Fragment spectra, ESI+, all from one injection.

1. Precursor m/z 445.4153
81.0701 46 C6H9+
84.0810 14 C5H10N+
95.0856 16 C7H11+
109.1013 16 C8H13+
123.1169 42 C9H15+
138.1278 16 C9H16N+
140.1434 15 C9H18N+
208.2061 43 C14H26N+
292.2637 100 C19H34NO+
445.4155 84 C29H53N2O+ precursor
Result: C29H53N2O+; most likely C29H52N2O as [M+H]+. No structure assigned. RT = 6.8 min

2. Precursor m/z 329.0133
88.0395 100 C3H6NO2+
214.0737 8
223.9708 83 C9H7BrNO+
250.9815 4 C10H8BrN2O+ (C2H6O3 lost)
292.9922 18 C12H10BrN2O2+ (2 H2O lost)
294.1005 4
294.1373 4
312.1115 4
312.1470 4
329.0129 10 C12H14BrN2O4+ precursor
Result: C12H14BrN2O4+; most likely C12H13BrN2O4 as [M+H]+. No structure assigned. Likely class: Carboxylic acids and derivatives. RT = 3.7 min

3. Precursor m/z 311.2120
111.0918 10 C6H11N2+
119.0855 6 C9H11+
123.0804 5 C8H11O+
173.0964 5 C12H13O+
202.1466 16 C13H18N2+•
203.1545 100 C13H19N2+
233.1171 5
247.1334 4
293.1387 6
311.2119 34 C20H27N2O+ precursor
Result: Composition C20H27N2O+; not identified further. RT = 6.7 min

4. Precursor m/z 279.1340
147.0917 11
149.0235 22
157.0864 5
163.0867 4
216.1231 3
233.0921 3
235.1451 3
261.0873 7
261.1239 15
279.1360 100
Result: Unknown. RT = 1.0 min

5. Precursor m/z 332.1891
90.0550 39 C3H8NO2+
167.0890 19 C10H15S+
169.1046 45 C10H17S+
184.1156 29 C10H18NS+
186.1311 13 C10H20NS+
198.1489 22 C11H20NO2+
202.1260 44 C10H20NOS+
248.1317 100 C11H22NO3S+ (C5H8O lost)
270.1886 12 C15H28NOS+ (CH2O3 lost)
296.1685 17 C16H26NO2S+ (2 H2O lost)
Result: C16H30NO4S+; most likely C16H29NO4S as [M+H]+. No structure assigned. RT = 6.7 min

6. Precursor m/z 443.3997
84.0810 6 C5H10N+
138.1278 8 C9H16N+
140.1434 8 C9H18N+
154.1591 6 C10H20N+
159.1169 15 C12H15+
161.1325 6 C12H17+
201.1638 11 C15H21+
208.2061 19 C14H26N+
290.2480 100 C19H32NO+
443.3997 38 C29H51N2O+ precursor
Result: C29H51N2O+; most likely C29H50N2O as [M+H]+. No structure assigned. RT = 6.4 min

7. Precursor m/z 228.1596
100.0757 3 C5H10NO+
143.1176 2
168.0652 2
168.1017 2 C9H14NO2+ (C3H8O lost)
182.1172 3 C10H16NO2+ (C2H6O lost)
210.0764 4
210.1109 3
210.1487 20 C12H20NO2+ (H2O lost)
210.1973 3
228.1593 100 C12H22NO3+ precursor
Result: Composition C12H22NO3+; not identified further. RT = 1.0 min

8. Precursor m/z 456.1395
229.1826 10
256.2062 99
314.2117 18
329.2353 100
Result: No annotation. RT = 6.9 min

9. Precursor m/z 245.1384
83.0494 24 C5H7O+
95.0857 7 C7H11+
101.0598 46 C5H9O2+
111.0442 100 C6H7O2+
123.0805 5 C8H11O+
129.0547 45 C6H9O3+
147.0652 12 C6H11O4+ (C6H10O lost)
169.0862 20 C9H13O3+ (C3H8O2 lost)
187.0967 32 C9H15O4+ (C3H6O lost)
245.1391 75 C12H21O5+ precursor
Result: Composition C12H21O5+; not identified further. RT = 4.5 min

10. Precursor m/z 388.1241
289.1071 62
307.0816 53 C15H15O7+ (CH7NO3 lost)
307.1181 53
317.1024 49
325.0918 52 C15H17O8+ (CH5NO2 lost)
335.0759 62 C16H15O8+ (2 H2O + NH3 lost)
335.1128 91
353.0867 100 C16H17O9+ (H2O + NH3 lost)
353.1239 81
371.0929 61
Result: C16H22NO10+; most likely C16H18O10 as [M+NH4]+. No structure assigned. RT = 2.1 min

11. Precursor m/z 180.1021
85.0285 2 C4H5O2+ (C6H9N lost)
91.0543 1 C7H7+ (C3H7NO2 lost)
121.0886 6 C8H11N+•
127.0389 1
134.0964 2 C9H12N+ (CH2O2 lost)
136.0759 1 C8H10NO+ (C2H4O lost)
148.0756 1 C9H10NO+ (CH4O lost)
162.0914 8 C10H12NO+ (H2O lost)
162.1277 2
180.1018 100 C10H14NO2+ precursor
Result: Composition C10H14NO2+; not identified further. RT = 0.7 min

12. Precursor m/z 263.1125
83.0493 80 C5H7O+
85.0286 51 C4H5O2+
111.0441 100 C6H7O2+
129.0547 24 C6H9O3+
143.0704 38 C7H11O3+
171.0654 67 C8H11O4+ (C3H8O3 lost)
203.0918 71 C9H15O5+ (C2H4O2 lost)
231.0141 18
245.1314 19
248.0171 21
Result: C11H19O7+; most likely C11H18O7 as [M+H]+. No structure assigned. RT = 4.0 min

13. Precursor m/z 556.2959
83.0493 5 C5H7O+
111.0442 22 C6H7O2+
155.0704 98 C8H11O3+
173.0811 52 C8H13O4+
199.0965 7 C10H15O4+
217.1073 100 C10H17O5+
261.1336 27 C12H21O6+
389.1808 7
433.2073 52
477.2336 7 C22H37O11+ (C2H9NO2 lost)
Result: C24H46NO13+; most likely C24H42O13 as [M+NH4]+. No structure assigned. Likely class: Carboxylic acids and derivatives. RT = 6.0 min.
Chance of each structure for C24H42O13 [M+NH4]+: O=C(CCCCC(=O)OCCOCCOC(=O)CCCCC(=O)OCCOCCO)OCCOCCO (in silico): 0.18; other: 0.82

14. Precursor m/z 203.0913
83.0493 40 C5H7O+
85.0286 7 C4H5O2+
97.0649 4
99.0441 12 C5H7O2+
101.0598 4 C5H9O2+
111.0441 100 C6H7O2+ (C3H8O3 lost)
125.0598 9 C7H9O2+ (C2H6O3 lost)
129.0547 5 C6H9O3+ (C3H6O2 lost)
143.0704 19 C7H11O3+ (C2H4O2 lost)
171.0653 23 C8H11O4+ (CH4O lost)
Result: Composition C9H15O5+; not identified further. May be an in-source fragment of scan 12. RT = 3.9 min

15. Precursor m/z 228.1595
99.0441 4 C5H7O2+
133.1013 18 C10H13+ (C2H9NO3 lost)
147.1170 4
175.1120 5 C12H15O+ (2 H2O + NH3 lost)
178.1228 46 C11H16NO+ (CH6O2 lost)
193.1226 5 C12H17O2+ (H2O + NH3 lost)
196.1333 100 C11H18NO2+ (CH4O lost)
Result: Composition C12H22NO3+; not identified further. RT = 5.9 min

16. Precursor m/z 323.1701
83.0493 4
89.0598 3
101.0598 4 C5H9O2+
111.0442 28 C6H7O2+
129.0547 7 C6H9O3+
155.0704 47 C8H11O3+
173.0810 55 C8H13O4+
199.0964 8
217.1072 100 C10H17O5+
261.1334 7 C12H21O6+ (C2H6O2 lost)
Result: Composition C14H27O8+; not identified further. Likely class: Fatty Acyls. RT = 4.1 min

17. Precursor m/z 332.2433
81.0701 6 C6H9+
90.0550 100 C3H8NO2+
95.0856 6 C7H11+
109.1013 7 C8H13+
123.1169 5 C9H15+
133.1012 4 C10H13+
189.1638 12 C14H21+
207.1745 7 C14H23O+
236.2011 4 C15H26NO+ (C2H8O4 lost)
296.2223 24 C17H30NO3+ (2 H2O lost)
Result: C17H34NO5+; most likely C17H33NO5 as [M+H]+. No structure assigned. Likely class: Carboxylic acids and derivatives. RT = 6.0 min

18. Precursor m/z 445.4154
95.0856 14 C7H11+
105.0700 15 C8H9+
107.0856 12 C8H11+
109.1013 13 C8H13+
138.1277 15 C9H16N+
140.1434 14 C9H18N+
147.1169 24 C11H15+
208.2061 39 C14H26N+
292.2636 100 C19H34NO+
445.4154 72 C29H53N2O+ precursor
Result: C29H53N2O+; most likely C29H52N2O as [M+H]+. No structure assigned. RT = 6.3 min

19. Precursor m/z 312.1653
83.0493 54 C5H7O+
85.0285 48 C4H5O2+
89.0598 23 C4H9O2+
111.0441 72 C6H7O2+
129.0546 52 C6H9O3+
143.0703 87 C7H11O3+
161.0809 41 C7H13O4+
171.0652 21 C8H11O4+
187.0602 12
203.0914 100 C9H15O5+
Result: C12H26NO8+; most likely C12H22O8 as [M+NH4]+. No structure assigned. RT = 3.9 min

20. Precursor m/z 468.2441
83.0493 6 C5H7O+
111.0442 24 C6H7O2+
129.0546 7 C6H9O3+
155.0704 69 C8H11O3+
173.0810 77 C8H13O4+
199.0964 6 C10H15O4+
217.1073 100 C10H17O5+
261.1334 12 C12H21O6+
389.1819 9 C18H29O9+ (C2H9NO2 lost)
433.2079 33 C20H33O10+ (H2O + NH3 lost)
Result: C20H38NO11+; most likely C20H34O11 as [M+NH4]+. No structure assigned. Likely class: Carboxylic acids and derivatives. RT = 5.8 min.
Chance of each structure for C20H34O11 [M+NH4]+: O=C(O)CCCCC(=O)OCCOCCOCCOCCOC(=O)CCCCC(=O)O: 0.07; O=C(CCCCC(=O)OCCOCCOC(=O)CCCCC(=O)OCCO)OCCO (in silico): 0.05; other: 0.88

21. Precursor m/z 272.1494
90.0551 56 C3H8NO2+
95.0856 12 C7H11+
137.0962 53 C9H13O+
139.0755 18 C8H11O2+
165.0912 100 C10H13O2+
226.1440 36 C12H20NO3+ (CH2O2 lost)
237.1123 25 C13H17O4+ (H2O + NH3 lost)
254.1388 47 C13H20NO4+ (H2O lost)
255.1227 22 C13H19O5+ (NH3 lost)
272.1462 24 C13H22NO5+ precursor
Result: Composition C13H22NO5+; not identified further. Likely class: Carboxylic acids and derivatives. RT = 4.6 min

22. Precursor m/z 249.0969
75.0443 15 C3H7O2+
83.0493 100 C5H7O+
85.0286 49 C4H5O2+
101.0598 21 C5H9O2+
111.0441 74 C6H7O2+
129.0547 76 C6H9O3+
143.0704 14 C7H11O3+
171.0653 88 C8H11O4+ (C2H6O3 lost)
189.0762 20 C8H13O5+ (C2H4O2 lost)
217.0974 57
Result: C10H17O7+; most likely C10H16O7 as [M+H]+. No structure assigned. RT = 3.1 min

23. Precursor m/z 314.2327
81.0701 7 C6H9+
90.0551 100 C3H8NO2+
95.0856 8 C7H11+
109.1013 9 C8H13+
189.1639 11 C14H21+
251.1282 6
279.1236 11
279.1596 6
296.2223 18 C17H30NO3+ (H2O lost)
297.1340 10
Result: Composition C17H32NO4+; not identified further. Likely class: Carboxylic acids and derivatives. RT = 6.0 min

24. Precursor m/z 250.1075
96.0444 5 C5H6NO+
98.0600 3 C5H8NO+
126.0550 8 C6H8NO2+
138.0551 83 C7H8NO2+
168.0656 19 C8H10NO3+ (C5H6O lost)
204.1020 4 C12H14NO2+ (CH2O2 lost)
218.1024 4
232.0828 8
232.1333 4
250.1080 100 C13H16NO4+ precursor
Result: C13H16NO4+; most likely C13H15NO4 as [M+H]+. No structure assigned. RT = 1.0 min

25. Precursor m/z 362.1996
100.0393 7 C4H6NO2+
110.0601 14 C6H8NO+
118.0499 7 C4H8NO3+
128.0706 4 C6H10NO2+
192.0689 9 C7H14NO3S+
210.0794 4
280.1909 13 C16H26NO3+ (CH6O2S lost)
298.2015 100 C16H28NO4+ (CH4OS lost)
344.1891 6 C17H30NO4S+ (H2O lost)
362.1978 22 C17H32NO5S+ precursor
Result: C17H32NO5S+ fits the precursor and fragments; [M+H]+ of C17H31NO5S. Structure not assigned. RT = 6.0 min

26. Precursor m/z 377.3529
84.0809 4 C5H10N+
95.0856 5 C7H11+
107.0856 4 C8H11+
109.1013 9 C8H13+
139.1118 4 C9H15O+
140.1434 11 C9H18N+
157.1701 6 C9H21N2+
306.2794 13 C20H36NO+ (C4H9N lost)
360.3265 6 C24H42NO+ (NH3 lost)
377.3531 100 C24H45N2O+ precursor
Result: Ion formula probably C24H45N2O+. RT = 5.4 min

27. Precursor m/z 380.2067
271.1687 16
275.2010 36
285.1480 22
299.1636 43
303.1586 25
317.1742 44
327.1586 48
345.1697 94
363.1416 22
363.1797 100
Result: No confident match or formula. RT = 7.0 min

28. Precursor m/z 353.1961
93.0700 19 C7H9+
95.0492 15 C6H7O+
95.0856 15 C7H11+
97.0649 14 C6H9O+
109.0649 11 C7H9O+
111.0805 35 C7H11O+
121.0649 11 C8H9O+
139.0754 100 C8H11O2+
157.0861 89 C8H13O3+
165.0912 11 C10H13O2+
Result: Composition C19H29O6+; not identified further. RT = 6.8 min

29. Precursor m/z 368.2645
101.0598 100 C5H9O2+
259.1690 4
273.1491 3
287.1647 8
305.1754 8
315.1596 7
319.1551 3
333.1696 16
351.1432 4
351.1812 16
Result: C17H38NO7+; most likely C17H34O7 as [M+NH4]+. No structure assigned. RT = 7.1 min

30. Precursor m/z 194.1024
85.0286 71 C4H5O2+
97.0285 29 C5H5O2+ (C2H11NO3 lost)
99.0441 90 C5H7O2+ (C2H9NO3 lost)
101.0234 21 C4H5O3+ (C3H11NO2 lost)
127.0390 100 C6H7O3+ (CH9NO2 lost)
129.0547 27 C6H9O3+ (CH7NO2 lost)
135.0441 69
145.0495 27 C6H9O4+ (CH7NO lost)
159.0654 26 C7H11O4+ (H2O + NH3 lost)
194.1026 100 C7H16NO5+ precursor
Result: C7H16NO5+; most likely C7H12O5 as [M+NH4]+. No structure assigned. RT = 0.9 min

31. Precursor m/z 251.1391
88.0394 22 C3H6NO2+
146.0601 100 C9H8NO+
215.0820 5
233.0925 12
233.1289 12 C13H17N2O2+ (H2O lost)
251.1399 44 C13H19N2O3+ precursor
Result: Composition C13H19N2O3+; not identified further. RT = 2.0 min

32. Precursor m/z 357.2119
83.0494 100 C5H7O+
87.0442 13 C4H7O2+
89.0598 23 C4H9O2+
109.0650 7 C7H9O+
115.0755 7 C6H11O2+
127.0755 66 C7H11O2+
133.0861 14 C6H13O3+
171.1018 8 C9H15O3+
340.1432 7
357.2151 11 C15H33O9+ precursor
Result: C15H33O9+; most likely C15H32O9 as [M+H]+. No structure assigned. Likely class: Organooxygen compounds. RT = 3.0 min

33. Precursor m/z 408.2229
83.0493 5 C5H7O+
99.0441 8 C5H7O2+
101.0598 11 C5H9O2+
111.0441 28 C6H7O2+
129.0547 12 C6H9O3+
169.0861 6 C9H13O3+
187.0966 100 C9H15O4+
245.1385 20 C12H21O5+
373.1876 27
391.1750 4
Result: C18H34NO9+; most likely C18H30O9 as [M+NH4]+. No structure assigned. Likely class: Carboxylic acids and derivatives. RT = 6.7 min.
Chance of each structure for C18H30O9 [M+NH4]+: CC(COC(=O)CCCCC(=O)O)OCC(C)OC(=O)CCCCC(=O)O: 0.19; CC(COCC(C)OC(=O)CCCCC(=O)O)OC(=O)CCCCC(=O)O (in silico): 0.08; other: 0.73

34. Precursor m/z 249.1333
83.0494 21 C5H7O+
111.0441 100 C6H7O2+
115.0754 64 C6H11O2+
129.0547 36 C6H9O3+
143.0704 53 C7H11O3+
155.0704 46 C8H11O3+ (C3H10O3 lost)
161.0812 41 C7H13O4+ (C4H8O2 lost)
173.0811 33 C8H13O4+ (C3H8O2 lost)
187.0967 44 C9H15O4+ (C2H6O2 lost)
217.1084 45
Result: C11H21O6+; most likely C11H20O6 as [M+H]+. No structure assigned. RT = 4.7 min.
Chance of each structure for C11H20O6 [M+H]+: 6-O-[2-(2-hydroxyethoxy)ethyl] 1-O-methyl hexanedioate, COC(=O)CCCCC(=O)OCCOCCO (in silico): 0.13; O=C(O)CCCCCC(=O)OCCOCCO (in silico): 0.04; other: 0.83

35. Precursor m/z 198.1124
110.0603 4
124.0758 100 C7H10NO+ (C3H6O2 lost)
136.1203 3
138.0914 21 C8H12NO+ (C2H4O2 lost)
152.1070 18 C9H14NO+ (CH2O2 lost)
166.0863 14 C9H12NO2+ (CH4O lost)
180.1120 7
198.1119 46 C10H16NO3+ precursor
Result: C10H16NO3+; most likely C10H15NO3 as [M+H]+. No structure assigned. RT = 5.0 min

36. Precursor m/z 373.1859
81.0700 25 C6H9+
83.0493 38 C5H7O+
95.0856 31 C7H11+
101.0600 28 C5H9O2+
111.0441 84 C6H7O2+
129.0545 25 C6H9O3+
161.0962 25 C11H13O+
187.0968 100 C9H15O4+
320.1570 24
338.1685 36
Result: Composition C18H29O8+; not identified further. RT = 6.6 min

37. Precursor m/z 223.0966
107.0856 10 C8H11+
123.0805 8 C8H11O+
163.1119 15
165.0911 8 C10H13O2+ (C2H2O2 lost)
177.0911 16 C11H13O2+ (CH2O2 lost)
177.1274 10
179.1068 94 C11H15O2+ (CO2 lost)
181.0860 100 C10H13O3+ (C2H2O lost)
205.1224 13
223.0983 21 C12H15O4+ precursor
Result: Composition C12H15O4+; not identified further. RT = 6.9 min

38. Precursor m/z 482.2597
111.0441 52 C6H7O2+
115.0754 19 C6H11O2+
143.0704 34 C7H11O3+
155.0704 80 C8H11O3+
161.0810 26 C7H13O4+
173.0810 39 C8H13O4+
187.0966 88 C9H15O4+
217.1071 100 C10H17O5+
249.1333 29 C11H21O6+
261.1334 22 C12H21O6+
Result: C21H40NO11+; most likely C21H36O11 as [M+NH4]+. No structure assigned. RT = 7.1 min

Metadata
Source given for the study: Ocean Environmental Samples
MS platform: Q Exactive
Method: Q Exactive LC-MS
Project: 220420 PlumesBlooms EnvMetabOrbi
